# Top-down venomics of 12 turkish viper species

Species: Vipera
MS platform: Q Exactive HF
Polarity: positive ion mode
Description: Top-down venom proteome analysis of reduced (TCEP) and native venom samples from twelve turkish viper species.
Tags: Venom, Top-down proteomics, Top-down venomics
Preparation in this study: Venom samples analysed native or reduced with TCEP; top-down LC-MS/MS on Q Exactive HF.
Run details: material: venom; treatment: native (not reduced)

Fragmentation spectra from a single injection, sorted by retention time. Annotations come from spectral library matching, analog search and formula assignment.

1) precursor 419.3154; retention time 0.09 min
strong (>30%): 71.0862 [C5H11+] 217.8622 149.0235 [C8H5O3+] 57.0706 [C4H9+] 217.8688 85.1018 [C6H13+]
medium (5-30%): 217.8700 303.3297 217.8675 217.8657
Likely formula C26H42O4 ([M+H]+, ion C26H43O4+). Class: Benzene and substituted derivatives.
Possible structures for C26H42O4 [M+H]+ (probability): 30% Maxacalcitol, C=C1C(=CC=C2CCCC3(C)C2CCC3C(C)OCCC(C)(C)O)CC(O)CC1O | 13% Diisononyl phthalate, CC(C)CCCCCCOC(=O)c1ccccc1C(=O)OCCCCCCC(C)C | 9% Octyl decyl phthalate, CCCCCCCCCCOC(=O)c1ccccc1C(=O)OCCCCCCCC | 4% Dinonyl phthalate, CCCCCCCCCOC(=O)c1ccccc1C(=O)OCCCCCCCCC | 44% something else

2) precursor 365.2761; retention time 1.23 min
strong (>30%): 129.1389 [C7H17N2+] 84.0814 [C5H10N+] 112.1124 [C7H14N+]
medium (5-30%): 127.1232 [C7H15N2+] 291.1916 [C13H27N2O5+] 365.2761 [precursor] 203.2233 [C10H27N4+] 130.1422 227.2232 [C12H27N4+]
weak (<5%): 98.0969 [C6H12N+]
Likely formula C16H36N4O5 ([M+H]+, ion C16H37N4O5+).

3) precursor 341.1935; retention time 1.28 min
strong (>30%): 195.0878 [C8H11N4O2+] 167.0929 [C7H11N4O+] 178.0612 [C8H8N3O2+]
medium (5-30%): 110.0717 [C5H8N3+] 213.0984 [C8H13N4O3+] 156.0769 [C6H10N3O2+] 150.0663 [C7H8N3O+] 122.0716 [C6H8N3+] 306.1562 [C14H20N5O3+] 341.1933 [precursor]
Likely formula C14H24N6O4 ([M+H]+, ion C14H25N6O4+).

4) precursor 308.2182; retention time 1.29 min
strong (>30%): 112.1124 [C7H14N+] 84.0814 [C5H10N+] 129.1388 [C7H17N2+] 72.0814 [C4H10N+] 308.2180 [precursor] 216.1232 [C10H18NO4+]
medium (5-30%): 234.1337 [C10H20NO5+] 185.1286 146.1653 [C7H20N3+] 127.1232 [C7H15N2+]
Likely formula C13H29N3O5 ([M+H]+, ion C13H30N3O5+). Class: Organooxygen compounds.

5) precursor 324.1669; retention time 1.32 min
strong (>30%): 195.0878 [C8H11N4O2+] 167.0929 [C7H11N4O+] 178.0613 [C8H8N3O2+] 110.0717 [C5H8N3+] 80.9485
medium (5-30%): 122.0716 [C6H8N3+] 84.0814 [C5H10N+] 150.0664 [C7H8N3O+] 257.0622 90.9772
Composition C14H22N5O4+; not identified further.

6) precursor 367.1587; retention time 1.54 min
strong (>30%): 262.1162 [C11H17N3NaO3+] 367.1588 [precursor]
medium (5-30%): 151.0479 [C5H8N2NaO2+] 128.0320 [C3H7NNaO3+] 263.1196 280.1269 [C11H19N3NaO4+] 349.1483
weak (<5%): 283.1289 151.0843 305.1584
Likely formula C14H24N4O6 ([M+Na]+, ion C14H24N4NaO6+).
Possible structures for C14H24N4O6 [M+Na]+ (probability): 44% NCCCCC(NC(=O)C1CCC(=O)N1)C(=O)NC(CO)C(=O)O | 56% something else

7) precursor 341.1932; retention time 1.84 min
strong (>30%): 195.0878 [C8H11N4O2+] 167.0929 [C7H11N4O+] 178.0613 [C8H8N3O2+]
medium (5-30%): 70.0658 [C4H8N+] 110.0717 [C5H8N3+] 84.0814 [C5H10N+] 213.0984 [C8H13N4O3+] 150.0664 [C7H8N3O+] 122.0716 [C6H8N3+] 129.1025 [C6H13N2O+]
Likely formula C14H24N6O4 ([M+H]+, ion C14H25N6O4+).

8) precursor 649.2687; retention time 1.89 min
strong (>30%): 401.1780 249.0983 70.0658 [C4H8N+]
medium (5-30%): 212.1031 [C9H14N3O3+] 155.0816 [C7H11N2O2+] 269.1245 221.1035 649.2690 [precursor] 304.1252 133.0610 [C4H9N2O3+]
Likely formula C26H36N10O10 ([M+H]+, ion C26H37N10O10+).
Possible structures for C26H36N10O10 [M+H]+ (probability): 14% O=C(O)CNC(=O)CNC(=O)CNC(=O)CNC(=O)CNC(=O)C1CCCN1C(=O)C(Cc1cnc[nH]1)NC(=O)C1CCC(=O)N1 (in silico) | 86% something else

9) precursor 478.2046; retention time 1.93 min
strong (>30%): 230.1136 [C9H16N3O4+] 70.0658 [C4H8N+] 249.0983 221.1035
medium (5-30%): 155.0816 [C7H11N2O2+] 478.2047 [precursor] 231.1170 110.0717 [C5H8N3+]
weak (<5%): 176.0820 [C9H10N3O+] 250.1017
Composition C20H28N7O7+; not identified further.

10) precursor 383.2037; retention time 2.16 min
strong (>30%): 383.2038 [precursor] 70.0658 [C4H8N+] 181.0973 [C9H13N2O2+]
medium (5-30%): 158.0926 [C6H12N3O2+] 209.0922 [C10H13N2O3+] 175.1191 [C6H15N4O2+] 116.0710 [C5H10NO2+] 366.1773 [C16H24N5O5+] 182.9769 112.0873 [C5H10N3+]
Likely formula C16H26N6O5 ([M+H]+, ion C16H27N6O5+). Class: Polypeptides.
Possible structures for C16H26N6O5 [M+H]+ (probability): 47% PyroGlu-Pro-Arg, NC(N)=NCCCC(NC(=O)C1CCCN1C(=O)C1CCC(=O)N1)C(=O)O | 53% something else

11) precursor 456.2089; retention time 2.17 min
strong (>30%): 213.1234 [C10H17N2O3+] 70.0658 [C4H8N+]
medium (5-30%): 116.0709 [C5H10NO2+] 214.1268 216.0980 [C8H14N3O4+]
weak (<5%): 102.0554 [C4H8NO2+] 244.0929 199.0715 87.0558 226.0823
Composition C19H30N5O8+; not identified further.

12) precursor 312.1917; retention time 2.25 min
strong (>30%): 213.1235 [C10H17N2O3+ (*N1CCCC1C(=O)N1CCCC1C(=O)O)] 70.0658 [C4H8N+ pyrrolinium (proline/pyrrolidine immonium)] 169.1337 [C9H17N2O+ (*C1CCCN1C(=O)C(N)C(C)C)]
medium (5-30%): 197.1286 [C10H17N2O2+ (*C(=O)C1CCCN1C(=O)C(N)C(C)C)] 72.0815 [C4H10N+ valine immonium] 116.0709 [C5H10NO2+ (*N1CCCC1C(=O)O)] 214.1268
weak (<5%): 126.0552 98.0605 170.1370
[M+H]+, C15H25N3O4, CC(C)C(N)C(=O)N1CCCC1C(=O)N1CCCC1C(=O)O, Val-pro-pro [level 2]

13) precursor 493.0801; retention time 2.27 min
strong (>30%): 493.0801 [precursor] 319.0636 [C10H16NaO10+] 403.0848 [C14H20NaO12+]
medium (5-30%): 215.0163 [C6H8NaO7+] 475.0697 [C16H20NaO15+] 320.0670 433.0590 [C14H18NaO14+] 301.0531 [C10H14NaO9+] 229.0684 [C8H14NaO6+] 431.0797 [C15H20NaO13+]
Likely formula C16H22O16 ([M+Na]+, ion C16H22NaO16+).
Possible structures for C16H22O16 [M+Na]+ (probability): 18% O=C(O)CC(O)(CC(=O)OCC(O)C(O)COC(=O)CC(O)(CC(=O)O)C(=O)O)C(=O)O (in silico) | 3% O=C(O)CC(O)(CC(=O)OCC(O)C(CO)OC(=O)CC(O)(CC(=O)O)C(=O)O)C(=O)O (in silico) | 79% something else

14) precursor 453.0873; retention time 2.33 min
strong (>30%): 129.0184 [C5H5O4+] 69.0342 [C4H5O+] 87.0446 [C4H7O2+] 243.0500 [C10H11O7+] 215.0551 [C9H11O6+]
medium (5-30%): 157.0133 [C6H5O5+] 155.0340 [C7H7O4+] 261.0605 [C10H13O8+] 197.0446 [C9H9O5+] 139.0027
Likely formula C16H20O15 ([M+H]+, ion C16H21O15+).

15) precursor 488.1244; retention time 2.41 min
strong (>30%): 261.0605 [C10H13O8+] 129.0184 [C5H5O4+] 243.0500 [C10H11O7+] 215.0551 [C9H11O6+] 69.0342 [C4H5O+] 87.0446 [C4H7O2+] 147.0289 [C5H7O5+]
medium (5-30%): 129.1024 157.0133 [C6H5O5+] 105.0550 [C4H9O3+]
Likely formula C16H22O16 ([M+NH4]+, ion C16H26NO16+).
Possible structures for C16H22O16 [M+NH4]+ (probability): 13% O=C(O)CC(O)(CC(=O)OCC(O)C(O)COC(=O)CC(O)(CC(=O)O)C(=O)O)C(=O)O (in silico) | 87% something else

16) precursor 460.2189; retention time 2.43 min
strong (>30%): 129.1024 [C6H13N2O+] 221.0921 [C11H13N2O3+] 175.0867 [C10H11N2O+]
medium (5-30%): 240.1343 [C11H18N3O3+] 84.0813 [C5H10N+] 203.0816 [C11H11N2O2+] 222.1238 [C11H16N3O2+] 159.0918 [C10H11N2+]
weak (<5%): 70.0658 158.0601
Composition C22H30N5O6+; not identified further. Class: Carboxylic acids and derivatives.

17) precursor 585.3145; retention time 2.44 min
strong (>30%): 156.0769 [C6H10N3O2+] 310.1510 [C11H18N8O3+•] 213.0984 [C8H13N4O3+]
medium (5-30%): 129.1024 [C6H13N2O+] 110.0717 [C5H8N3+] 216.9838 70.0658 [C4H8N+] 341.2184 216.9920 216.9932
Likely formula C28H40N8O6 ([M+H]+, ion C28H41N8O6+). Class: Polypeptides.
Possible structures for C28H40N8O6 [M+H]+ (probability): 18% NCCCCC(NC(=O)C(N)Cc1ccccc1)C(=O)N1CCCC1C(=O)NCC(=O)NC(Cc1cnc[nH]1)C(=O)O (in silico) | 82% something else

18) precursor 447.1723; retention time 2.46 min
strong (>30%): 203.0663 [C7H11N2O5+] 116.0709 [C5H10NO2+] 102.0554 [C4H8NO2+] 227.1027 [C10H15N2O4+] 175.0715 [C6H11N2O4+] 157.0609 [C6H9N2O3+]
medium (5-30%): 70.0658 [C4H8N+] 245.0769 [C9H13N2O6+] 60.0451 [C2H6NO+] 84.0450 [C4H6NO+]
Likely formula C17H26N4O10 ([M+H]+, ion C17H27N4O10+).
Possible structures for C17H26N4O10 [M+H]+ (probability): 16% NC(CO)C(=O)NC(CC(=O)O)C(=O)NC(CCC(=O)O)C(=O)N1CCCC1C(=O)O (in silico) | 84% something else

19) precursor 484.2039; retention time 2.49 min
strong (>30%): 245.1132 [C10H17N2O5+] 70.0658 [C4H8N+]
medium (5-30%): 129.0660 [C5H9N2O2+] 84.0450 [C4H6NO+] 246.1166 240.0979 [C10H14N3O4+]
weak (<5%): 212.1030 [C9H14N3O3+] 227.1027 195.0766 148.0605
Composition C20H30N5O9+; not identified further.

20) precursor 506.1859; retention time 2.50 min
strong (>30%): 506.1859 [precursor] 377.1432
medium (5-30%): 280.0905 262.0799 267.0952 359.1326 [C14H24NaO9+] 234.0850 378.1465
weak (<5%): 70.0658 [C4H8N+] 460.1803 [C19H27N5NaO7+]
Likely formula C20H29N5O9 ([M+Na]+, ion C20H29N5NaO9+). This ion alone may not settle the call.

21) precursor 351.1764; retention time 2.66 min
strong (>30%): 267.1341 [C13H19N2O4+] 86.0970 [C5H12N+] 70.0658 [C4H8N+] 84.0814 [C5H10N+] 315.1552 [C14H23N2O6+]
medium (5-30%): 217.0536 297.1447 [C14H21N2O5+] 164.1072 [C10H14NO+] 154.0500 [C7H8NO3+] 217.0620
Likely formula C14H26N2O8 ([M+H]+, ion C14H27N2O8+).
Possible structures for C14H26N2O8 [M+H]+ (probability): 10% CC(C)CC(NCC(=O)C(O)C(O)C(O)CO)C(=O)NCC(=O)O (in silico) | 3% CC(C)CC(NC(C=O)C(O)C(O)C(O)CO)C(=O)NCC(=O)O (in silico) | 87% something else

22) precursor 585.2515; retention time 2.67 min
strong (>30%): 213.1234 [C10H17N2O3+] 214.1268 70.0658 [C4H8N+] 116.0709 [C5H10NO2+]
medium (5-30%): 102.0554 [C4H8NO2+] 71.0691 117.0743 226.0823 [C9H12N3O4+] 84.0450 [C4H6NO+]
weak (<5%): 227.0856 [C18H11+]
Composition C24H37N6O11+; not identified further.

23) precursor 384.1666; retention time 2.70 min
strong (>30%): 173.1075 [C11H13N2+] 201.1023 [C12H13N2O+] 229.0973 [C13H13N2O2+]
medium (5-30%): 156.0769 [C6H10N3O2+] 110.0716 [C5H8N3+] 70.0658 [C4H8N+] 174.1108 217.0654 [C16H9O+] 202.1057
weak (<5%): 230.1006
Composition C19H22N5O4+; not identified further.

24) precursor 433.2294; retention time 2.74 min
strong (>30%): 72.0814 [C4H10N+] 171.1493 [C9H19N2O+]
medium (5-30%): 217.0821 [C8H13N2O5+] 199.1442 [C10H19N2O2+] 235.0926 [C8H15N2O6+] 120.0658 [C4H10NO3+] 172.1526 215.1028 [C9H15N2O4+]
weak (<5%): 70.0658 [C4H8N+] 130.0501
Likely formula C18H32N4O8 ([M+H]+, ion C18H33N4O8+). Class: Polypeptides.
Possible structures for C18H32N4O8 [M+H]+ (probability): 19% CC(C)C(N)C(=O)NC(C(=O)NC(CC(=O)O)C(=O)NC(C(=O)O)C(C)O)C(C)C (in silico) | 81% something else

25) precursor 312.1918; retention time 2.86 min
strong (>30%): 213.1235 [C10H17N2O3+ (*N1CCCC1C(=O)N1CCCC1C(=O)O)] 70.0658 [C4H8N+ pyrrolinium (proline/pyrrolidine immonium)] 169.1337 [C9H17N2O+ (*C1CCCN1C(=O)C(N)C(C)C)]
medium (5-30%): 197.1286 [C10H17N2O2+ (*C(=O)C1CCCN1C(=O)C(N)C(C)C)] 72.0815 [C4H10N+ valine immonium] 116.0709 [C5H10NO2+ (*N1CCCC1C(=O)O)] 214.1269
weak (<5%): 166.0534 84.0450 98.0605
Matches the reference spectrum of Val-pro-pro. Formula C15H25N3O4, ion [M+H]+, structure CC(C)C(N)C(=O)N1CCCC1C(=O)N1CCCC1C(=O)O.

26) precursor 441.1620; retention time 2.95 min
strong (>30%): 182.0813 [C9H12NO3+] 185.0559 [C7H9N2O4+] 136.0758 [C8H10NO+] 239.1027 [C11H15N2O4+] 175.0715 [C6H11N2O4+] 193.0973 [C10H13N2O2+]
medium (5-30%): 242.0771 [C9H12N3O5+] 70.0658 [C4H8N+] 165.0548 [C9H9O3+] 219.0650
Likely formula C18H24N4O9 ([M+H]+, ion C18H25N4O9+).

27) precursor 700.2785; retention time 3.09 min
strong (>30%): 213.1234 [C10H17N2O3+]
medium (5-30%): 70.0658 [C4H8N+] 116.0709 [C5H10NO2+] 214.1268 245.0769 [C9H13N2O6+] 87.0559 [C3H7N2O+] 217.0820 [C8H13N2O5+]
weak (<5%): 226.0824 [C9H12N3O4+] 244.0929 [C9H14N3O5+] 359.1198
Composition C28H42N7O14+; not identified further. Class: Polypeptides.

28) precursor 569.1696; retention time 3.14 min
strong (>30%): 70.0658 [C4H8N+] 298.0527 385.0847 177.0330
medium (5-30%): 157.0973 167.0817 [C8H11N2O2+] 185.0922 [C8H13N2O3+] 254.1137 207.0436 [C7H4FN6O+] 472.1168
Precursor ion composition C28H22FN8O5+; no structure assigned.

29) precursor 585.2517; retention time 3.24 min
strong (>30%): 213.1235 [C10H17N2O3+] 70.0658 [C4H8N+]
medium (5-30%): 116.0710 [C5H10NO2+] 323.1352 102.0554 [C4H8NO2+] 227.1028 [C10H15N2O4+] 226.0824 [C9H12N3O4+] 214.1269 84.0450 [C4H6NO+]
weak (<5%): 209.0923 [C10H13N2O3+]
Likely formula C24H36N6O11 ([M+H]+, ion C24H37N6O11+).
Possible structures for C24H36N6O11 [M+H]+ (probability): 20% NC(=O)CC(NC(=O)C(N)CCC(=O)O)C(=O)NC(CCC(=O)O)C(=O)N1CCCC1C(=O)N1CCCC1C(=O)O (in silico) | 80% something else

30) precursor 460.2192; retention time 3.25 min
strong (>30%): 129.1025 [C6H13N2O+] 221.0923 [C11H13N2O3+] 221.1035
medium (5-30%): 175.0868 [C10H11N2O+] 249.0984 [C11H13N4O3+] 240.1344 [C11H18N3O3+] 84.0814 [C5H10N+] 70.0658 [C4H8N+] 203.0817 [C11H11N2O2+] 159.0919 [C10H11N2+]
Composition C22H30N5O6+; not identified further.
